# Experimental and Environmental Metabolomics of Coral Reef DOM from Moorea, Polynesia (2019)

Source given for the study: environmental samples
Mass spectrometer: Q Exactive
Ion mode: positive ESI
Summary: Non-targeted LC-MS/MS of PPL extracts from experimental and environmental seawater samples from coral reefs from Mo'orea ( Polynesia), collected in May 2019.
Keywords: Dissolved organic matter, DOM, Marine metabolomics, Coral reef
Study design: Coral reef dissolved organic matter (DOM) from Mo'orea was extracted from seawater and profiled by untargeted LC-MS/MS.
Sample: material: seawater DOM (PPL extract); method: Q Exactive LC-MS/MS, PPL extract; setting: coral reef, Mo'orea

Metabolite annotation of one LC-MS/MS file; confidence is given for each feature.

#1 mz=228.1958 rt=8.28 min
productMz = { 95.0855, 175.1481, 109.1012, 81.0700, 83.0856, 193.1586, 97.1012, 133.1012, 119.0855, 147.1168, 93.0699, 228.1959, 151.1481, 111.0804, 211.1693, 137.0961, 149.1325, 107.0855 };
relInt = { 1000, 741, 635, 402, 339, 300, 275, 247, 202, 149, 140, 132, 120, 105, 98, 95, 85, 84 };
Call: The ion is C13H26NO2+. Likely class: Fatty Acyls.
Peak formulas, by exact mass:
  228.1959 precursor
  211.1693 C13H23O2+ (NH3 lost)
  193.1586 C13H21O+ (H2O + NH3 lost)
  175.1481 C13H19+ (2 H2O + NH3 lost)
  151.1481 C11H19+ (C2H7NO2 lost)
  149.1325 C11H17+ (C2H9NO2 lost)
  147.1168 C11H15+ (C2H11NO2 lost)
  133.1012 C10H13+ (C3H13NO2 lost)
  119.0855 C9H11+
  111.0804 C7H11O+
  109.1012 C8H13+
  107.0855 C8H11+
  97.1012 C7H13+
  95.0855 C7H11+
  93.0699 C7H9+
  83.0856 C6H11+
  81.0700 C6H9+

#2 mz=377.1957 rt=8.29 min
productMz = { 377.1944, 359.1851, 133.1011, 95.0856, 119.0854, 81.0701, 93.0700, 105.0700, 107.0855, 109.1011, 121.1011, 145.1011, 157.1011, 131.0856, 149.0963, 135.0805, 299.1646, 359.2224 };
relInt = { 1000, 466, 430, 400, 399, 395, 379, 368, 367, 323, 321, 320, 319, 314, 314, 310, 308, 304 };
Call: The ion is C21H29O6+.
Peak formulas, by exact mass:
  377.1944 precursor
  359.1851 C21H27O5+ (H2O lost)
  299.1646 C19H23O3+ (C2H6O3 lost)
  157.1011 C12H13+
  149.0963 C10H13O+
  145.1011 C11H13+
  135.0805 C9H11O+
  133.1011 C10H13+
  131.0856 C10H11+
  121.1011 C9H13+
  119.0854 C9H11+
  109.1011 C8H13+
  107.0855 C8H11+
  105.0700 C8H9+
  95.0856 C7H11+
  93.0700 C7H9+
  81.0701 C6H9+

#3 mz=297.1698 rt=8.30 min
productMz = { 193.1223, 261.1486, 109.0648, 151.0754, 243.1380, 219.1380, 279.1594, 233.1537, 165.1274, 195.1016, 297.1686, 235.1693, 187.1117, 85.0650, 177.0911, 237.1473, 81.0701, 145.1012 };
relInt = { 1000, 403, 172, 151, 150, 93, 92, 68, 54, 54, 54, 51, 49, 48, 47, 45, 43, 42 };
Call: C16H25O5+; most likely C16H24O5 as [M+H]+. No structure assigned.
Peak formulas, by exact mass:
  297.1686 precursor
  279.1594 C16H23O4+ (H2O lost)
  261.1486 C16H21O3+ (2 H2O lost)
  243.1380 C16H19O2+ (3 H2O lost)
  235.1693 C15H23O2+ (CH2O3 lost)
  233.1537 C15H21O2+ (CH2O2 + H2O lost)
  219.1380 C14H19O2+ (C2H6O3 lost)
  195.1016 C11H15O3+
  193.1223 C12H17O2+
  187.1117 C13H15O+
  177.0911 C11H13O2+
  165.1274 C11H17O+
  151.0754 C9H11O2+
  145.1012 C11H13+
  109.0648 C7H9O+
  85.0650 C5H9O+
  81.0701 C6H9+

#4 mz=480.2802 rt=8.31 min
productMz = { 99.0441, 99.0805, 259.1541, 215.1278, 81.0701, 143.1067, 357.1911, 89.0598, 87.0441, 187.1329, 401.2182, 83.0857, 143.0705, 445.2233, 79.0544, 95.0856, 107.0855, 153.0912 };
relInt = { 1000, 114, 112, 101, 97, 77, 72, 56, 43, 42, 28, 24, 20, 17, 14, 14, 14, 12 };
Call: C22H42NO10+; most likely C22H38O10 as [M+NH4]+. No structure assigned.
Peak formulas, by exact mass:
  259.1541 C13H23O5+
  215.1278 C11H19O4+
  187.1329 C10H19O3+
  143.1067 C8H15O2+
  99.0805 C6H11O+
  99.0441 C5H7O2+
  89.0598 C4H9O2+
  87.0441 C4H7O2+
  81.0701 C6H9+

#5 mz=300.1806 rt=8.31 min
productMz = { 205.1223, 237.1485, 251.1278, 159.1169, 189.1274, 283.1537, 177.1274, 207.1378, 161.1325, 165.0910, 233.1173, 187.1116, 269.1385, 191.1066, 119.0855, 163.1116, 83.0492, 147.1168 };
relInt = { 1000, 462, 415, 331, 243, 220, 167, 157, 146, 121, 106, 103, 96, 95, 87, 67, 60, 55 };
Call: C15H26NO5+; most likely C15H22O5 as [M+NH4]+. No structure assigned.
Peak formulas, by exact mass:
  283.1537 C15H23O5+ (NH3 lost)
  269.1385 C14H21O5+ (CH5N lost)
  251.1278 C14H19O4+ (CH7NO lost)
  237.1485 C14H21O3+ (CH5NO2 lost)
  233.1173 C14H17O3+ (CH9NO2 lost)
  207.1378 C13H19O2+ (C2H7NO3 lost)
  205.1223 C13H17O2+ (C2H9NO3 lost)
  191.1066 C12H15O2+
  189.1274 C13H17O+
  187.1116 C13H15O+
  177.1274 C12H17O+
  165.0910 C10H13O2+
  163.1116 C11H15O+
  161.1325 C12H17+
  159.1169 C12H15+
  147.1168 C11H15+
  119.0855 C9H11+
  83.0492 C5H7O+

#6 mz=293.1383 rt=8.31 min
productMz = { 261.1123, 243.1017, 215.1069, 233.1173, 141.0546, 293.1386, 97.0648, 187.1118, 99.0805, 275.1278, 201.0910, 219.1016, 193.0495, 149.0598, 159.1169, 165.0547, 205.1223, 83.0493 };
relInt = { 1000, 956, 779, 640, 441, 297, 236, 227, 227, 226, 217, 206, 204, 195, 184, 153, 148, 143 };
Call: The ion is C16H21O5+.
Peak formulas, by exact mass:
  293.1386 precursor
  275.1278 C16H19O4+ (H2O lost)
  261.1123 C15H17O4+ (CH4O lost)
  243.1017 C15H15O3+ (CH6O2 lost)
  233.1173 C14H17O3+ (C2H4O2 lost)
  219.1016 C13H15O3+ (C3H6O2 lost)
  215.1069 C14H15O2+ (C2H6O3 lost)
  205.1223 C13H17O2+ (C3H4O3 lost)
  201.0910 C13H13O2+ (C3H8O3 lost)
  193.0495 C10H9O4+
  187.1118 C13H15O+
  165.0547 C9H9O3+
  159.1169 C12H15+
  149.0598 C9H9O2+
  141.0546 C7H9O3+
  99.0805 C6H11O+
  97.0648 C6H9O+
  83.0493 C5H7O+

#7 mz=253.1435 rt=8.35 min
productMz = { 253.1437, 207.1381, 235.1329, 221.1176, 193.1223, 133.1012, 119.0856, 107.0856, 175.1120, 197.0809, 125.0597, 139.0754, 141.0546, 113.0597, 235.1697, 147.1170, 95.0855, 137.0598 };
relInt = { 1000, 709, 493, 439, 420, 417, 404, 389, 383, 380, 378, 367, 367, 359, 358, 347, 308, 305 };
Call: The ion is C14H21O4+.
Peak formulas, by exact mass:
  253.1437 precursor
  235.1329 C14H19O3+ (H2O lost)
  221.1176 C13H17O3+ (CH4O lost)
  207.1381 C13H19O2+ (CH2O2 lost)
  197.0809 C10H13O4+ (C4H8 lost)
  193.1223 C12H17O2+ (C2H4O2 lost)
  175.1120 C12H15O+ (C2H6O3 lost)
  147.1170 C11H15+
  141.0546 C7H9O3+
  139.0754 C8H11O2+
  137.0598 C8H9O2+
  133.1012 C10H13+
  125.0597 C7H9O2+
  119.0856 C9H11+
  113.0597 C6H9O2+
  107.0856 C8H11+
  95.0855 C7H11+

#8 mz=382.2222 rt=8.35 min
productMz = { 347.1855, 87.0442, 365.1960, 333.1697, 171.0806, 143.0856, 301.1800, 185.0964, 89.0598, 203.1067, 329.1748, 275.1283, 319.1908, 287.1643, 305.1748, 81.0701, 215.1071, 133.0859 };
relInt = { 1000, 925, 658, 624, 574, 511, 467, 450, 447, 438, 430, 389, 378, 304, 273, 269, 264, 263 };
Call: C20H32NO6+; most likely C20H28O6 as [M+NH4]+. No structure assigned.
Peak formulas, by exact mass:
  365.1960 C20H29O6+ (NH3 lost)
  347.1855 C20H27O5+ (H2O + NH3 lost)
  333.1697 C19H25O5+ (CH7NO lost)
  329.1748 C20H25O4+ (2 H2O + NH3 lost)
  319.1908 C19H27O4+ (CH5NO2 lost)
  305.1748 C18H25O4+ (C2H7NO2 lost)
  301.1800 C19H25O3+ (CH7NO3 lost)
  287.1643 C18H23O3+ (C2H9NO3 lost)
  203.1067 C13H15O2+
  185.0964 C13H13O+
  171.0806 C12H11O+
  143.0856 C11H11+
  133.0859 C6H13O3+
  89.0598 C4H9O2+
  87.0442 C4H7O2+
  81.0701 C6H9+

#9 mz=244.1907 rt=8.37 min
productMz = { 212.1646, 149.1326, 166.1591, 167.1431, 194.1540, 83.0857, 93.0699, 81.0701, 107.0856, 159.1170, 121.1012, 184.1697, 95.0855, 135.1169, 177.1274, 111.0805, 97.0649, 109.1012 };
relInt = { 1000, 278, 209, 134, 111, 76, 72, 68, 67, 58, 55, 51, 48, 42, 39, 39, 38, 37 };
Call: C13H26NO3+; most likely C13H25NO3 as [M+H]+. No structure assigned. Likely class: Fatty Acyls.
Peak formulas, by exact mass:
  212.1646 C12H22NO2+ (CH4O lost)
  194.1540 C12H20NO+ (CH6O2 lost)
  184.1697 C11H22NO+ (C2H4O2 lost)
  167.1431 C11H19O+ (C2H7NO2 lost)
  166.1591 C11H20N+ (C2H6O3 lost)
  159.1170 C12H15+ (CH11NO3 lost)
  149.1326 C11H17+ (C2H9NO3 lost)
  135.1169 C10H15+
  121.1012 C9H13+
  107.0856 C8H11+
  95.0855 C7H11+
  93.0699 C7H9+
  83.0857 C6H11+
  81.0701 C6H9+

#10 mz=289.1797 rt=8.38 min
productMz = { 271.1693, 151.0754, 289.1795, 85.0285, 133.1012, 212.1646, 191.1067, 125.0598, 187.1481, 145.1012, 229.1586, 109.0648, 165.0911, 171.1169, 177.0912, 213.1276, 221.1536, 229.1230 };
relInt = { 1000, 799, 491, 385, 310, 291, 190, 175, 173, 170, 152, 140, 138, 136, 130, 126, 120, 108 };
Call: The ion is C18H25O3+.
Peak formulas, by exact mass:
  289.1795 precursor
  271.1693 C18H23O2+ (H2O lost)
  229.1586 C16H21O+ (C2H4O2 lost)
  229.1230 C15H17O2+ (C3H8O lost)
  221.1536 C14H21O2+ (C4H4O lost)
  213.1276 C15H17O+ (C3H8O2 lost)
  191.1067 C12H15O2+ (C6H10O lost)
  187.1481 C14H19+
  177.0912 C11H13O2+
  171.1169 C13H15+
  165.0911 C10H13O2+
  151.0754 C9H11O2+
  145.1012 C11H13+
  133.1012 C10H13+
  125.0598 C7H9O2+
  109.0648 C7H9O+
  85.0285 C4H5O2+

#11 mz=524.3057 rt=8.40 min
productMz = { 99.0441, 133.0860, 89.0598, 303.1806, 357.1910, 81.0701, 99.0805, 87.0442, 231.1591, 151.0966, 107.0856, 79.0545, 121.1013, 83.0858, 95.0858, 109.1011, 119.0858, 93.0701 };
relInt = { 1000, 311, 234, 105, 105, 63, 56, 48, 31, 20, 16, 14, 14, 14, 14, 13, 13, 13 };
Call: C24H46NO11+; most likely C24H42O11 as [M+NH4]+. No structure assigned. Likely class: Organooxygen compounds.
Peak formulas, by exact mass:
  303.1806 C15H27O6+
  133.0860 C6H13O3+
  99.0805 C6H11O+
  99.0441 C5H7O2+
  89.0598 C4H9O2+
  87.0442 C4H7O2+
  81.0701 C6H9+

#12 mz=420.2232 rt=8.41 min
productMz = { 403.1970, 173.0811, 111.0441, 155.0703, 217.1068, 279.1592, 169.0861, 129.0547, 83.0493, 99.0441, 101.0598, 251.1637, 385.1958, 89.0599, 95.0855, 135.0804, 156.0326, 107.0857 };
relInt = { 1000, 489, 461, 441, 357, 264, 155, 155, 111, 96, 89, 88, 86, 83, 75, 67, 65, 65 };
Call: C19H34NO9+; most likely C19H30O9 as [M+NH4]+. No structure assigned.
Peak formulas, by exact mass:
  403.1970 C19H31O9+ (NH3 lost)
  279.1592 C16H23O4+
  251.1637 C15H23O3+
  217.1068 C10H17O5+
  173.0811 C8H13O4+
  169.0861 C9H13O3+
  155.0703 C8H11O3+
  135.0804 C9H11O+
  129.0547 C6H9O3+
  111.0441 C6H7O2+
  107.0857 C8H11+
  101.0598 C5H9O2+
  99.0441 C5H7O2+
  95.0855 C7H11+
  89.0599 C4H9O2+
  83.0493 C5H7O+
